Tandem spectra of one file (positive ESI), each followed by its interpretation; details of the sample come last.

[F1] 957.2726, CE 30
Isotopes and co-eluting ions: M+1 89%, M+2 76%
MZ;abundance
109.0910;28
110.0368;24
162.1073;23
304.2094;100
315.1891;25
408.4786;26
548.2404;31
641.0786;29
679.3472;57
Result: No annotation. Retention 475 s.

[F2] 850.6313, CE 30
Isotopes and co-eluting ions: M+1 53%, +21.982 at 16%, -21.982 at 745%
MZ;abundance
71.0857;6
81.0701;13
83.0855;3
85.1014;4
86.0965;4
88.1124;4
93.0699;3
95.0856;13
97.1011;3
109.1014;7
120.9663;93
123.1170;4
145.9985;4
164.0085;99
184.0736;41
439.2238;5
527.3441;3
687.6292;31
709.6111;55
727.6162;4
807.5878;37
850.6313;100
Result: Composition C47H90NNaO8P+; not identified further. Confidence 0.92. Retention 460 s.
Peak formulas, by exact mass: m/z 71.0857 C5H11+ | m/z 81.0701 C6H9+ | m/z 85.1014 C6H13+ | m/z 95.0856 C7H11+ | m/z 109.1014 C8H13+ | m/z 123.1170 C9H15+ | m/z 164.0085 C2H8NNaO4P+ | m/z 709.6111 C45H82NaO4+ | m/z 807.5878 C45H85NaO8P+ (C2H5N lost) | m/z 850.6313 precursor

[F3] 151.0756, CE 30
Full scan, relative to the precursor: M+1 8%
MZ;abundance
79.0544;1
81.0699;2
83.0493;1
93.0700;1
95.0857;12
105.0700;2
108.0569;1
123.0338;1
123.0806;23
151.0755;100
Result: Composition C9H11O2+; not identified further. Confidence 1.00. Retention 460 s.
Peak formulas, by exact mass: m/z 81.0699 C6H9+ (C3H2O2 lost) | m/z 93.0700 C7H9+ (C2H2O2 lost) | m/z 95.0857 C7H11+ (C2O2 lost) | m/z 105.0700 C8H9+ (CH2O2 lost) | m/z 123.0806 C8H11O+ (CO lost) | m/z 151.0755 precursor

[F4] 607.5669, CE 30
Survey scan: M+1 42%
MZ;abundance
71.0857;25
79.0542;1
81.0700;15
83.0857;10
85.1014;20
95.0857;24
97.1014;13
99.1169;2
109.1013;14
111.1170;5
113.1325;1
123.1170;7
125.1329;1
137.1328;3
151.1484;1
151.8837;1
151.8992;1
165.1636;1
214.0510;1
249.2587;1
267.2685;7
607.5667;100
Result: Composition C39H75O4+; not identified further. Class: Glycerolipids. Confidence 1.00. Retention 484 s.
Peak formulas, by exact mass: m/z 71.0857 C5H11+ | m/z 81.0700 C6H9+ | m/z 83.0857 C6H11+ | m/z 85.1014 C6H13+ | m/z 95.0857 C7H11+ | m/z 97.1014 C7H13+ | m/z 99.1169 C7H15+ | m/z 109.1013 C8H13+ | m/z 111.1170 C8H15+ | m/z 123.1170 C9H15+ | m/z 125.1329 C9H17+ | m/z 137.1328 C10H17+ | m/z 151.1484 C11H19+ | m/z 249.2587 C18H33+ | m/z 267.2685 C18H35O+ | m/z 607.5667 precursor

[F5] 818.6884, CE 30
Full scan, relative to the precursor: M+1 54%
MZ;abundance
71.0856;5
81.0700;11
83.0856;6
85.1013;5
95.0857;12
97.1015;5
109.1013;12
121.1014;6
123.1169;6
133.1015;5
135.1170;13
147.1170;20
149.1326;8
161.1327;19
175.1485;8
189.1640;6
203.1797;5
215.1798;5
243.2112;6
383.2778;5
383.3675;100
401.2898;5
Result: Formula C50H88O7, ion [M+NH4]+. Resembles Glucopyranoside, (3beta,24R)-ergost-5-en-3-yl, 6-hexadecanoate (CCCCCCCCCCCCCCCC(=O)OCC1OC(OC2CCC3(C)C(=CCC4C3CCC3(C)C(C(C)CCC(C)C(C)C)CCC43)C2)C(O)C(O)C1O) but not peak for peak; possibly an isomer. Branching and double-bond position are not determined by this spectrum. Class: Lipids and lipid-like molecules > Steroids and steroid derivatives. Retention 486 s.
Peak formulas, by exact mass: m/z 109.1013 C8H13+ | m/z 123.1169 C9H15+ | m/z 135.1170 C10H15+ | m/z 147.1170 C11H15+ | m/z 149.1326 C11H17+ | m/z 161.1327 C12H17+ | m/z 175.1485 C13H19+ | m/z 189.1640 C14H21+ | m/z 203.1797 C15H23+ | m/z 215.1798 C16H23+ | m/z 243.2112 C18H27+ | m/z 383.3675 C28H47+ | m/z 401.2898 C22H41O6+

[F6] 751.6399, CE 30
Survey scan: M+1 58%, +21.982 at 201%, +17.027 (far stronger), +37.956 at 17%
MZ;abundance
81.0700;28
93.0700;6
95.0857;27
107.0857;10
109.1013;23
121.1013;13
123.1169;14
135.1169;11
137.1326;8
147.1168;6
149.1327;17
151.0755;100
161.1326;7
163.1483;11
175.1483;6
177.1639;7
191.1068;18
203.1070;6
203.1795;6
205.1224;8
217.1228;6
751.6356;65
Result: Best ion formula, uncertain: C53H83O2+. Class: Prenol lipids. Confidence 0.76. Retention 462 s.
Peak formulas, by exact mass: m/z 81.0700 C6H9+ | m/z 93.0700 C7H9+ | m/z 95.0857 C7H11+ | m/z 107.0857 C8H11+ | m/z 109.1013 C8H13+ | m/z 123.1169 C9H15+ | m/z 135.1169 C10H15+ | m/z 137.1326 C10H17+ | m/z 147.1168 C11H15+ | m/z 149.1327 C11H17+ | m/z 151.0755 C9H11O2+ | m/z 161.1326 C12H17+ | m/z 163.1483 C12H19+ | m/z 175.1483 C13H19+ | m/z 177.1639 C13H21+ | m/z 191.1068 C12H15O2+ | m/z 203.1070 C13H15O2+ | m/z 203.1795 C15H23+ | m/z 205.1224 C13H17O2+ | m/z 217.1228 C14H17O2+ | m/z 751.6356 precursor
Chance of each structure for C53H82O2 [M+H]+: plastochromanol 8, CC(C)=CCCC(C)=CCCC(C)=CCCC(C)=CCCC(C)=CCCC(C)=CCCC(C)=CCCC(C)=CCCC1(C)CCc2cc(O)c(C)c(C)c2O1: 0.08 | plastoquinol-9, CC(C)=CCCC(C)=CCCC(C)=CCCC(C)=CCCC(C)=CCCC(C)=CCCC(C)=CCCC(C)=CCCC(C)=CCc1cc(O)c(C)c(C)c1O: 0.08 | something else: 0.84

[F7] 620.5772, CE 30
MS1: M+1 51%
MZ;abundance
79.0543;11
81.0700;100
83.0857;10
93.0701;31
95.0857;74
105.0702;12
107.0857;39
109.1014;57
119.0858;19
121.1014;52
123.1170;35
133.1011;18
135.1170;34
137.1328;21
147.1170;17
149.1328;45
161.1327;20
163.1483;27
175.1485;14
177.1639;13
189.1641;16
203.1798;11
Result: Best ion formula, uncertain: C43H74NO+. Class: Prenol lipids. Confidence 0.76. Retention 451 s.
Peak formulas, by exact mass: m/z 79.0543 C6H7+ | m/z 81.0700 C6H9+ | m/z 83.0857 C6H11+ | m/z 93.0701 C7H9+ | m/z 95.0857 C7H11+ | m/z 105.0702 C8H9+ | m/z 107.0857 C8H11+ | m/z 109.1014 C8H13+ | m/z 119.0858 C9H11+ | m/z 123.1170 C9H15+ | m/z 133.1011 C10H13+ | m/z 135.1170 C10H15+ | m/z 137.1328 C10H17+ | m/z 147.1170 C11H15+ | m/z 149.1328 C11H17+ | m/z 161.1327 C12H17+ | m/z 163.1483 C12H19+ | m/z 175.1485 C13H19+ | m/z 177.1639 C13H21+ | m/z 189.1641 C14H21+ | m/z 203.1798 C15H23+

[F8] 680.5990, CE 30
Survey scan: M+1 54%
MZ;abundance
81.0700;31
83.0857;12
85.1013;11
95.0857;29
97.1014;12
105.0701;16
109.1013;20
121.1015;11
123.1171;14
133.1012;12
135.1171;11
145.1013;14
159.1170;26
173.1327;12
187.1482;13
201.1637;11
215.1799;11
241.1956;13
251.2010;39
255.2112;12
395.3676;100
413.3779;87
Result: Best ion formula, uncertain: C45H78NO3+. Confidence 0.59. Retention 453 s.
Peak formulas, by exact mass: m/z 81.0700 C6H9+ | m/z 83.0857 C6H11+ | m/z 85.1013 C6H13+ | m/z 95.0857 C7H11+ | m/z 97.1014 C7H13+ | m/z 105.0701 C8H9+ | m/z 109.1013 C8H13+ | m/z 123.1171 C9H15+ | m/z 133.1012 C10H13+ | m/z 135.1171 C10H15+ | m/z 145.1013 C11H13+ | m/z 159.1170 C12H15+ | m/z 173.1327 C13H17+ | m/z 187.1482 C14H19+ | m/z 201.1637 C15H21+ | m/z 215.1799 C16H23+ | m/z 241.1956 C18H25+ | m/z 251.2010 C16H27O2+ | m/z 255.2112 C19H27+ | m/z 395.3676 C29H47+ | m/z 413.3779 C29H49O+

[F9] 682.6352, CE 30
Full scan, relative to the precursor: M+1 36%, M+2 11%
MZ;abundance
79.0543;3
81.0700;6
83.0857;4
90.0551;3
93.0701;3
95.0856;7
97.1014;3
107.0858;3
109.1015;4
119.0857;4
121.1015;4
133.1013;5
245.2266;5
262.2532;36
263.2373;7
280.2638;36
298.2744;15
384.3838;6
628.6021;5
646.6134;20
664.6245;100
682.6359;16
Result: Likely formula C42H83NO5 ([M+H]+, ion C42H84NO5+). Class: Sphingolipids. Confidence 0.99. Retention 438 s.
Peak formulas, by exact mass: m/z 81.0700 C6H9+ | m/z 83.0857 C6H11+ | m/z 95.0856 C7H11+ | m/z 133.1013 C10H13+ | m/z 245.2266 C18H29+ | m/z 262.2532 C18H32N+ | m/z 263.2373 C18H31O+ | m/z 280.2638 C18H34NO+ | m/z 298.2744 C18H36NO2+ | m/z 384.3838 C24H50NO2+ | m/z 628.6021 C42H78NO2+ (3 H2O lost) | m/z 646.6134 C42H80NO3+ (2 H2O lost) | m/z 664.6245 C42H82NO4+ (H2O lost) | m/z 682.6359 precursor

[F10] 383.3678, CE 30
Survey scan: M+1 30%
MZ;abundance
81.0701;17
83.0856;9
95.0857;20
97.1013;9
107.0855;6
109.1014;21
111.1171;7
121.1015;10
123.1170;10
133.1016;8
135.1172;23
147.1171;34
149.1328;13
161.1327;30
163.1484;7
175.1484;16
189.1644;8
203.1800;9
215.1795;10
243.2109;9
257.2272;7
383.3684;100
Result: Composition C28H47+; not identified further. Class: Steroids and steroid derivatives. Confidence 1.00. Retention 484 s.
Peak formulas, by exact mass: m/z 81.0701 C6H9+ | m/z 83.0856 C6H11+ | m/z 95.0857 C7H11+ | m/z 97.1013 C7H13+ | m/z 107.0855 C8H11+ | m/z 109.1014 C8H13+ | m/z 111.1171 C8H15+ | m/z 123.1170 C9H15+ | m/z 133.1016 C10H13+ | m/z 135.1172 C10H15+ | m/z 147.1171 C11H15+ | m/z 149.1328 C11H17+ | m/z 161.1327 C12H17+ | m/z 163.1484 C12H19+ | m/z 175.1484 C13H19+ | m/z 189.1644 C14H21+ | m/z 203.1800 C15H23+ | m/z 215.1795 C16H23+ | m/z 243.2109 C18H27+ | m/z 257.2272 C19H29+ | m/z 383.3684 precursor

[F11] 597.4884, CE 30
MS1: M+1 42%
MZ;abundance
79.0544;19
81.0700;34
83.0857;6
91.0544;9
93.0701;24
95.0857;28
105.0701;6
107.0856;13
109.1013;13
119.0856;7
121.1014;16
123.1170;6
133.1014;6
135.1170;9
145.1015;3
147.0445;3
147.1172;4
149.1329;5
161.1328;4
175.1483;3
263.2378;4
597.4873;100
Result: Best ion formula, uncertain: C39H65O4+. Retention 494 s.
Peak formulas, by exact mass: m/z 79.0544 C6H7+ | m/z 81.0700 C6H9+ | m/z 83.0857 C6H11+ | m/z 91.0544 C7H7+ | m/z 93.0701 C7H9+ | m/z 95.0857 C7H11+ | m/z 105.0701 C8H9+ | m/z 107.0856 C8H11+ | m/z 109.1013 C8H13+ | m/z 119.0856 C9H11+ | m/z 123.1170 C9H15+ | m/z 133.1014 C10H13+ | m/z 135.1170 C10H15+ | m/z 145.1015 C11H13+ | m/z 147.0445 C9H7O2+ | m/z 147.1172 C11H15+ | m/z 149.1329 C11H17+ | m/z 161.1328 C12H17+ | m/z 175.1483 C13H19+ | m/z 263.2378 C18H31O+ | m/z 597.4873 precursor

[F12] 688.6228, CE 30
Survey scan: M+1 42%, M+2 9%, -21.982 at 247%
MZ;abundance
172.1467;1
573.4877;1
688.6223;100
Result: [M+Na]+ of Cer 42:1;O3, C42H83NO4. Another ion of the same compound would help confirm this. Confidence 0.90. Retention 453 s.
Peak formulas, by exact mass: m/z 573.4877 C35H66NaO4+ | m/z 688.6223 precursor

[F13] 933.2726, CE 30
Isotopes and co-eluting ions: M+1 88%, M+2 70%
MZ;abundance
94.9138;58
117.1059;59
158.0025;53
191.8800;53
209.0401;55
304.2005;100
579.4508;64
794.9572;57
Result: No confident match or formula. Retention 477 s.

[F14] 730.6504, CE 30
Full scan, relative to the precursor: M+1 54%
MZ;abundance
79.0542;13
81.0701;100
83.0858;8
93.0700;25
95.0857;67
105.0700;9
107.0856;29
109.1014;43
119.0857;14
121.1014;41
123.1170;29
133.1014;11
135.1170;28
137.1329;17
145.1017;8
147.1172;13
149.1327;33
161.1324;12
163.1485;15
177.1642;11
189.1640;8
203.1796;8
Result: Likely formula C50H80O2 ([M+NH4]+, ion C50H84NO2+). Class: Prenol lipids. Confidence 0.92. Retention 488 s.
Peak formulas, by exact mass: m/z 79.0542 C6H7+ | m/z 81.0701 C6H9+ | m/z 83.0858 C6H11+ | m/z 93.0700 C7H9+ | m/z 95.0857 C7H11+ | m/z 105.0700 C8H9+ | m/z 107.0856 C8H11+ | m/z 109.1014 C8H13+ | m/z 119.0857 C9H11+ | m/z 123.1170 C9H15+ | m/z 133.1014 C10H13+ | m/z 135.1170 C10H15+ | m/z 137.1329 C10H17+ | m/z 145.1017 C11H13+ | m/z 147.1172 C11H15+ | m/z 149.1327 C11H17+ | m/z 161.1324 C12H17+ | m/z 163.1485 C12H19+ | m/z 177.1642 C13H21+ | m/z 189.1640 C14H21+ | m/z 203.1796 C15H23+

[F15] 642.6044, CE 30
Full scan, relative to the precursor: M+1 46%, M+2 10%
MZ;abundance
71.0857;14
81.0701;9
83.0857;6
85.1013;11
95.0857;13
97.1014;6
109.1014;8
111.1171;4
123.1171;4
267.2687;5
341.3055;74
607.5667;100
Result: Lipid: DG 18:0_18:0 (C39H76O5, [M+NH4]+). Branching and the place of the chain on the backbone are not determined. Retention 484 s.
Peak formulas, by exact mass: m/z 71.0857 C5H11+ | m/z 81.0701 C6H9+ | m/z 83.0857 C6H11+ | m/z 85.1013 C6H13+ | m/z 95.0857 C7H11+ | m/z 97.1014 C7H13+ | m/z 109.1014 C8H13+ | m/z 123.1171 C9H15+ | m/z 267.2687 C18H35O+ | m/z 341.3055 C21H41O3+ | m/z 607.5667 C39H75O4+ (H2O + NH3 lost)

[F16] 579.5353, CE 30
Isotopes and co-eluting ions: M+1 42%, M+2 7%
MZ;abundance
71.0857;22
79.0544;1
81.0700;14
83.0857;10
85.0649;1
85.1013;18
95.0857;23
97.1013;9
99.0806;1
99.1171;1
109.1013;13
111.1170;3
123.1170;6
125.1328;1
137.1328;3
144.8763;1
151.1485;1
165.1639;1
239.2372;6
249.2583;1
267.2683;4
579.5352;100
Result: Composition C37H71O4+; not identified further. Class: Glycerolipids. Confidence 1.00. Retention 448 s.
Peak formulas, by exact mass: m/z 71.0857 C5H11+ | m/z 81.0700 C6H9+ | m/z 83.0857 C6H11+ | m/z 85.1013 C6H13+ | m/z 95.0857 C7H11+ | m/z 97.1013 C7H13+ | m/z 99.1171 C7H15+ | m/z 109.1013 C8H13+ | m/z 111.1170 C8H15+ | m/z 123.1170 C9H15+ | m/z 125.1328 C9H17+ | m/z 137.1328 C10H17+ | m/z 151.1485 C11H19+ | m/z 239.2372 C16H31O+ | m/z 267.2683 C18H35O+ | m/z 579.5352 precursor

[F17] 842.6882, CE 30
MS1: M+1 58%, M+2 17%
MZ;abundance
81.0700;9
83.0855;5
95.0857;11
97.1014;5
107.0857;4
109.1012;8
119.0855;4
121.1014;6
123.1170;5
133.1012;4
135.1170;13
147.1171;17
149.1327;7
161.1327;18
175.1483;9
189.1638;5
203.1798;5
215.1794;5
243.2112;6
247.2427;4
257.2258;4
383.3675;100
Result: Likely formula C52H88O7 ([M+NH4]+, ion C52H92NO7+). Class: Steroids and steroid derivatives. Confidence 0.94. Retention 460 s.
Peak formulas, by exact mass: m/z 81.0700 C6H9+ | m/z 83.0855 C6H11+ | m/z 95.0857 C7H11+ | m/z 97.1014 C7H13+ | m/z 107.0857 C8H11+ | m/z 109.1012 C8H13+ | m/z 123.1170 C9H15+ | m/z 135.1170 C10H15+ | m/z 147.1171 C11H15+ | m/z 149.1327 C11H17+ | m/z 161.1327 C12H17+ | m/z 175.1483 C13H19+ | m/z 189.1638 C14H21+ | m/z 203.1798 C15H23+ | m/z 215.1794 C16H23+ | m/z 243.2112 C18H27+ | m/z 383.3675 C28H47+
Chance of each structure for C52H88O7 [M+NH4]+: CCC=CCC=CCC=CCCCCCCCC(=O)OCC1OC(OC2CCC3(C)C(CCC4C3CCC3(C)C(C(C)CCC(C)C(C)C)CCC43)C2)C(O)C(O)C1O (in silico): 0.10 | CCCCC=CCC=CCCCCCCCC(=O)OCC1OC(OC2CCC3(C)C(=CCC4C3CCC3(C)C(C(C)CCC(CC)C(C)C)CCC43)C2)C(O)C(O)C1O: 0.09 | CCCCCCC=CCC=CCCCCCCCC(=O)OCC1OC(OC2CCC3(C)C(=CCC4C3CCC3(C)C(C(C)CCCC(C)C)CCC43)C2)C(O)C(O)C1O: 0.06 | something else: 0.75

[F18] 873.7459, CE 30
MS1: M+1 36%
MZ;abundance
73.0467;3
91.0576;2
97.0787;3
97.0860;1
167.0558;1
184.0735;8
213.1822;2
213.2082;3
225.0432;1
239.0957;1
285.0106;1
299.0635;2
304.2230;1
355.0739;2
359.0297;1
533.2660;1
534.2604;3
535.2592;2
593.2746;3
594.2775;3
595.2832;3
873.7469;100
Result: Not annotated. Retention 478 s.

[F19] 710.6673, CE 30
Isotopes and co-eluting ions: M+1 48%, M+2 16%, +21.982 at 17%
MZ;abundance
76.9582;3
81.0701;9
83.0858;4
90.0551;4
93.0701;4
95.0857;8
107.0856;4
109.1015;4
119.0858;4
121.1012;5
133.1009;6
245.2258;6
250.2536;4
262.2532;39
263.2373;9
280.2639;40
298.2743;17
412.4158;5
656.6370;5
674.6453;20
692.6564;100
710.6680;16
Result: Likely formula C44H87NO5 ([M+H]+, ion C44H88NO5+). Class: Sphingolipids. Confidence 0.99. Retention 473 s.
Peak formulas, by exact mass: m/z 81.0701 C6H9+ | m/z 83.0858 C6H11+ | m/z 93.0701 C7H9+ | m/z 95.0857 C7H11+ | m/z 107.0856 C8H11+ | m/z 109.1015 C8H13+ | m/z 133.1009 C10H13+ | m/z 250.2536 C17H32N+ | m/z 262.2532 C18H32N+ | m/z 263.2373 C18H31O+ | m/z 280.2639 C18H34NO+ | m/z 298.2743 C18H36NO2+ | m/z 412.4158 C26H54NO2+ | m/z 674.6453 C44H84NO3+ (2 H2O lost) | m/z 692.6564 C44H86NO4+ (H2O lost) | m/z 710.6680 precursor

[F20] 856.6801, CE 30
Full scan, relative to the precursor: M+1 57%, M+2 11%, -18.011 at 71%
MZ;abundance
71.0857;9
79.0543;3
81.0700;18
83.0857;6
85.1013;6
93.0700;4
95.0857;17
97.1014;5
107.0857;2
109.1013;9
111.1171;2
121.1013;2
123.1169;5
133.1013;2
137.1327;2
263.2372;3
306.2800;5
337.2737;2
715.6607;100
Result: Lipid: PE 44:2 (C49H94NO8P, [M+H]+). Sum composition; the individual chains are not resolved. Retention 496 s.
Peak formulas, by exact mass: m/z 71.0857 C5H11+ | m/z 81.0700 C6H9+ | m/z 83.0857 C6H11+ | m/z 85.1013 C6H13+ | m/z 95.0857 C7H11+ | m/z 97.1014 C7H13+ | m/z 109.1013 C8H13+ | m/z 123.1169 C9H15+ | m/z 306.2800 C20H36NO+ | m/z 715.6607 C47H87O4+

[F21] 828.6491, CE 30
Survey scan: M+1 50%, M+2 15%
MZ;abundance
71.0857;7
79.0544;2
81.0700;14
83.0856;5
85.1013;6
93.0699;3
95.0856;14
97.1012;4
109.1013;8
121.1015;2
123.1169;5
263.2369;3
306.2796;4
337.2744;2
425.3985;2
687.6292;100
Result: [M+H]+ of PE 42:2, C47H90NO8P (rule-based lipid annotation). Sum composition; the individual chains are not resolved. Retention 461 s.
Peak formulas, by exact mass: m/z 71.0857 C5H11+ | m/z 81.0700 C6H9+ | m/z 83.0856 C6H11+ | m/z 85.1013 C6H13+ | m/z 95.0856 C7H11+ | m/z 97.1012 C7H13+ | m/z 109.1013 C8H13+ | m/z 123.1169 C9H15+ | m/z 687.6292 C45H83O4+

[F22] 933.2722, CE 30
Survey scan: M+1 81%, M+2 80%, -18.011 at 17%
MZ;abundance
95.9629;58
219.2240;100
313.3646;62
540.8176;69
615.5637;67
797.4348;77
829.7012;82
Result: Not annotated. Retention 475 s.

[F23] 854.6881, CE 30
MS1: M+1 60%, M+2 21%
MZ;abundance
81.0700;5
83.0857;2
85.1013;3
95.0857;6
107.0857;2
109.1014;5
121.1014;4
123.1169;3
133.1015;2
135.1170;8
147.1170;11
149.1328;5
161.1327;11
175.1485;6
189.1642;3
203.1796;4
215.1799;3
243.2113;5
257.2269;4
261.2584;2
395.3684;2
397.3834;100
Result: [M+NH4]+ of C53H88O7. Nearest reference: *OCC1OC(OC2CCC3(C)C(=CCC4C3CCC3(C)C(C(C)CCC(CC)C(C)C)CCC43)C2)C(O)C(O)C1O with * = one 18:3 acyl chain; the fit is partial. Retention 445 s.
Peak formulas, by exact mass: m/z 107.0857 C8H11+ | m/z 109.1014 C8H13+ | m/z 135.1170 C10H15+ | m/z 147.1170 C11H15+ | m/z 149.1328 C11H17+ | m/z 161.1327 C12H17+ | m/z 175.1485 C13H19+ | m/z 189.1642 C14H21+ | m/z 203.1796 C15H23+ | m/z 215.1799 C16H23+ | m/z 243.2113 C18H27+ | m/z 257.2269 C19H29+ | m/z 261.2584 C19H33+ | m/z 395.3684 C29H47+ | m/z 397.3834 C29H49+

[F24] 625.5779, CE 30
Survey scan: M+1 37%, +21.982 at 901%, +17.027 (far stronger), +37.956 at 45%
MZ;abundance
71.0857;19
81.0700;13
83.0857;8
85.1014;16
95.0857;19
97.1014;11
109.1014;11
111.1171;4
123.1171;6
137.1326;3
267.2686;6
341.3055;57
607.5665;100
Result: C39H76O5, [M+H]+: DG 18:0_18:0 or an isomer (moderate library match). The spectrum gives chain length, not branching or attachment site. (diacylglycerol). Retention 483 s.
Peak formulas, by exact mass: m/z 71.0857 C5H11+ | m/z 81.0700 C6H9+ | m/z 83.0857 C6H11+ | m/z 85.1014 C6H13+ | m/z 95.0857 C7H11+ | m/z 97.1014 C7H13+ | m/z 109.1014 C8H13+ | m/z 111.1171 C8H15+ | m/z 123.1171 C9H15+ | m/z 137.1326 C10H17+ | m/z 267.2686 C18H35O+ | m/z 607.5665 C39H75O4+ (H2O lost)

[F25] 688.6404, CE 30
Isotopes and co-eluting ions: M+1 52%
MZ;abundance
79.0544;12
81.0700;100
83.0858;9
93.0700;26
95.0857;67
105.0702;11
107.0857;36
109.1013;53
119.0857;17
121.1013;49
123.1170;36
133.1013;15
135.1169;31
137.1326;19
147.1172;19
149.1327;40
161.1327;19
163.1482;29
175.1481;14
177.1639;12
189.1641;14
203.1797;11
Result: Level 4: C48H78O | [M+NH4]+. Retention 494 s.
Peak formulas, by exact mass: m/z 79.0544 C6H7+ | m/z 81.0700 C6H9+ | m/z 83.0858 C6H11+ | m/z 93.0700 C7H9+ | m/z 95.0857 C7H11+ | m/z 105.0702 C8H9+ | m/z 107.0857 C8H11+ | m/z 109.1013 C8H13+ | m/z 119.0857 C9H11+ | m/z 123.1170 C9H15+ | m/z 133.1013 C10H13+ | m/z 135.1169 C10H15+ | m/z 137.1326 C10H17+ | m/z 147.1172 C11H15+ | m/z 149.1327 C11H17+ | m/z 161.1327 C12H17+ | m/z 163.1482 C12H19+ | m/z 175.1481 C13H19+ | m/z 177.1639 C13H21+ | m/z 189.1641 C14H21+ | m/z 203.1797 C15H23+

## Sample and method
Organism: Arabidopsis thaliana
MS platform: Thermo Q Exactive HF hybrid Orbitrap
Sample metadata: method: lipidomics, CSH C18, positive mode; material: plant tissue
Data set: Arabidopsis Nit1 knockout metabolomics
Repository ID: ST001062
